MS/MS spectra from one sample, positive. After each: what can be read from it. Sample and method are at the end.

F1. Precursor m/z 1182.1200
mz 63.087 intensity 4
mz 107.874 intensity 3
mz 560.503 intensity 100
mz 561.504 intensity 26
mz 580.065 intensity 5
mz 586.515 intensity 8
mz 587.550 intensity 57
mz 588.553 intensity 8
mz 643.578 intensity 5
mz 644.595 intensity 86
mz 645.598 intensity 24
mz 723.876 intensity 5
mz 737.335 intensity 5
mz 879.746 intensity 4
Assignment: No annotation. Retention 423 s.

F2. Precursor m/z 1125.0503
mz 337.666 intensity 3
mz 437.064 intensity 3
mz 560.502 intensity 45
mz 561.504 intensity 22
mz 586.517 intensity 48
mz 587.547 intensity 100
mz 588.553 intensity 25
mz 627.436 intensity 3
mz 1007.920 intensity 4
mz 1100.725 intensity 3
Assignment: Not annotated. Retention 423 s.

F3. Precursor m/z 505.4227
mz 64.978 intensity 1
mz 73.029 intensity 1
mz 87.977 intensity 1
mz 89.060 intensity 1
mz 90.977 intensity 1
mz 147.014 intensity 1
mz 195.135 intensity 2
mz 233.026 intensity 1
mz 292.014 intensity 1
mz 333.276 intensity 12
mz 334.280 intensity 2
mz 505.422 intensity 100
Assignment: Ion C30H58NaO4+, likely [M+Na]+ of C30H58O4; structure open. Likely class: Fatty Acyls. This ion alone may not settle the call. Confidence 0.93. Retention 428 s.
Assigned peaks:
  73.029 = C3H5O2+
  195.135 = C10H20NaO2+
  333.276 = C20H38NaO2+
  505.422 = precursor

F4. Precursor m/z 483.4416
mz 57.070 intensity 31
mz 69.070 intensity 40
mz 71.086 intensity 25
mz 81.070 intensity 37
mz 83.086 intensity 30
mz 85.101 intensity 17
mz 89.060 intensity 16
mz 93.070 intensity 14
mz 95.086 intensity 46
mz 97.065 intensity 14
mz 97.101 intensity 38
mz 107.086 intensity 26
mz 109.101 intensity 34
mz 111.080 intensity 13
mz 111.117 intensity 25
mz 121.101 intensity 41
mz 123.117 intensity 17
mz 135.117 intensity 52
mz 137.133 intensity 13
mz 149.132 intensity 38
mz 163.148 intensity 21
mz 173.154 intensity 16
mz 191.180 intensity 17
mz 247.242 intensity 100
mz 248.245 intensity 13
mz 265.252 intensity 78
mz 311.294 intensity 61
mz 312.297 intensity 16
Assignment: Ion C30H59O4+, likely [M+H]+ of C30H58O4; structure open. Likely class: Fatty Acyls. Confidence 0.90. Retention 428 s.
Assigned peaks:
  57.070 = C4H9+
  69.070 = C5H9+
  71.086 = C5H11+
  81.070 = C6H9+
  83.086 = C6H11+
  85.101 = C6H13+
  93.070 = C7H9+
  95.086 = C7H11+
  97.065 = C6H9O+
  97.101 = C7H13+
  107.086 = C8H11+
  109.101 = C8H13+
  111.080 = C7H11O+
  111.117 = C8H15+
  121.101 = C9H13+
  123.117 = C9H15+
  135.117 = C10H15+
  137.133 = C10H17+
  149.132 = C11H17+
  163.148 = C12H19+
  173.154 = C10H21O2+
  191.180 = C14H23+
  247.242 = C18H31+
  265.252 = C18H33O+
  311.294 = C20H39O2+
Ranked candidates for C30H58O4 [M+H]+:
  10-dodecanoyloxyoctadecanoic acid, CCCCCCCCCCCC(=O)OC(CCCCCCCC)CCCCCCCCC(=O)O, p=0.16
  12-dodecanoyloxyoctadecanoic acid, CCCCCCCCCCCC(=O)OC(CCCCCC)CCCCCCCCCCC(=O)O, p=0.08
  11-dodecanoyloxyoctadecanoic acid, CCCCCCCCCCCC(=O)OC(CCCCCCC)CCCCCCCCCC(=O)O, p=0.04
  FAHFA 30:0, CCCCCCCCCCCC(=O)OC(CCCCCCCCC)CCCCCCCC(=O)O, p=0.04
  13-dodecanoyloxyoctadecanoic acid, CCCCCCCCCCCC(=O)OC(CCCCC)CCCCCCCCCCCC(=O)O, p=0.03
  something else, p=0.65

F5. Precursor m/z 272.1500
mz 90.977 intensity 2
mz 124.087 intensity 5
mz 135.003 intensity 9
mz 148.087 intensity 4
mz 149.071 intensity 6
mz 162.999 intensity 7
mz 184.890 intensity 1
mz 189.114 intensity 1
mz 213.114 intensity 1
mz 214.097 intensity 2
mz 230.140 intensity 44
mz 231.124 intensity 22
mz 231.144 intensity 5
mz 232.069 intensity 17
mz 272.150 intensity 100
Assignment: No annotation. Retention 430 s.

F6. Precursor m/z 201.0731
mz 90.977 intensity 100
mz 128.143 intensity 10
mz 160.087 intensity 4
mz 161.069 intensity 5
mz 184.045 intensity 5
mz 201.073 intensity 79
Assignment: No confident match or formula. Retention 431 s.

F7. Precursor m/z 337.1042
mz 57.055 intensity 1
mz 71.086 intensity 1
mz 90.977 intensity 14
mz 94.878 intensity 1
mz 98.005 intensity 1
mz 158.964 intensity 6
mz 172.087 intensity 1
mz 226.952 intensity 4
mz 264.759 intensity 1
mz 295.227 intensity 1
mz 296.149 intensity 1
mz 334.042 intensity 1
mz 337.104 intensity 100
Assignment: Unknown. Retention 437 s.

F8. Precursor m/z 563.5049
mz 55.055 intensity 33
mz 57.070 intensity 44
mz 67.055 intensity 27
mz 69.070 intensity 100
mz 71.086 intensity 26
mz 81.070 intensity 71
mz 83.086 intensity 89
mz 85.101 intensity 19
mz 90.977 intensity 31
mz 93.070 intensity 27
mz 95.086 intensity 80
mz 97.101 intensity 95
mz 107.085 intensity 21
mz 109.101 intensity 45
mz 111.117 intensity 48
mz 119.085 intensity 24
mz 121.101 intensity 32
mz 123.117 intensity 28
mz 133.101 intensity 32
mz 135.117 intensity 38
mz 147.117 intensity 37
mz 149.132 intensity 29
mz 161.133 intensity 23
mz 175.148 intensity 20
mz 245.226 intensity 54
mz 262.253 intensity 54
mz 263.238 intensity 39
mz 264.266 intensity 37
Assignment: Ion formula C36H67O4+; adduct and structure open. Confidence 0.97. Retention 440 s.
Assigned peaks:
  55.055 = C4H7+
  57.070 = C4H9+
  67.055 = C5H7+
  69.070 = C5H9+
  71.086 = C5H11+
  81.070 = C6H9+
  83.086 = C6H11+
  85.101 = C6H13+
  93.070 = C7H9+
  95.086 = C7H11+
  97.101 = C7H13+
  107.085 = C8H11+
  109.101 = C8H13+
  111.117 = C8H15+
  119.085 = C9H11+
  121.101 = C9H13+
  123.117 = C9H15+
  133.101 = C10H13+
  135.117 = C10H15+
  147.117 = C11H15+
  149.132 = C11H17+
  161.133 = C12H17+
  175.148 = C13H19+
  245.226 = C18H29+
  263.238 = C18H31O+

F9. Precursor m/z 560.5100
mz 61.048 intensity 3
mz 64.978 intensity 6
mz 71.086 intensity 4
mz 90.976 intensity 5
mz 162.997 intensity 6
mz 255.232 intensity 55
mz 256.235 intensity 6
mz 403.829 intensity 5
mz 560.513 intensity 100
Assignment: Unassigned. Retention 442 s.

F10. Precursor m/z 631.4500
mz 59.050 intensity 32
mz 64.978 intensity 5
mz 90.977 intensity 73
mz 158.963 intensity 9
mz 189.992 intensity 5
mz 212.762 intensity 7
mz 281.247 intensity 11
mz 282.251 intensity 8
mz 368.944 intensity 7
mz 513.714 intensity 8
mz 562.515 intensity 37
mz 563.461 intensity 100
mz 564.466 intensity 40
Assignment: Unassigned. Retention 444 s.

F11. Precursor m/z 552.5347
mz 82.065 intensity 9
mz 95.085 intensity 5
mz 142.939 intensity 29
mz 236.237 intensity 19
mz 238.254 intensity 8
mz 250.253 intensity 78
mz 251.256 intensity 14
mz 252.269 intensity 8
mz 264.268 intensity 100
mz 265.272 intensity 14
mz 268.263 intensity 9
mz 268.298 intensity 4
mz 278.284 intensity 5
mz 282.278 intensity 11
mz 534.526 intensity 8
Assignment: Level 3: Cer 35:1;O2 | C35H69NO3 | [M+H]+. Retention 445 s.
Assigned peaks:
  82.065 = C5H8N+
  95.085 = C7H11+
  236.237 = C16H30N+
  238.254 = C16H32N+
  250.253 = C17H32N+
  252.269 = C17H34N+
  264.268 = C18H34N+
  268.263 = C17H34NO+
  278.284 = C19H36N+
  282.278 = C18H36NO+
  534.526 = C35H68NO2+

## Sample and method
Sample origin: Homo sapiens
MS platform: Q Exactive
Study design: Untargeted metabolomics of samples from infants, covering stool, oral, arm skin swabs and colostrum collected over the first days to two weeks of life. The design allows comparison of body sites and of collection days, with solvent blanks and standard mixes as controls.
Time: day 8
Material: feces
Method: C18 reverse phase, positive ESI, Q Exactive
Extract: ethanol-water (9:1)
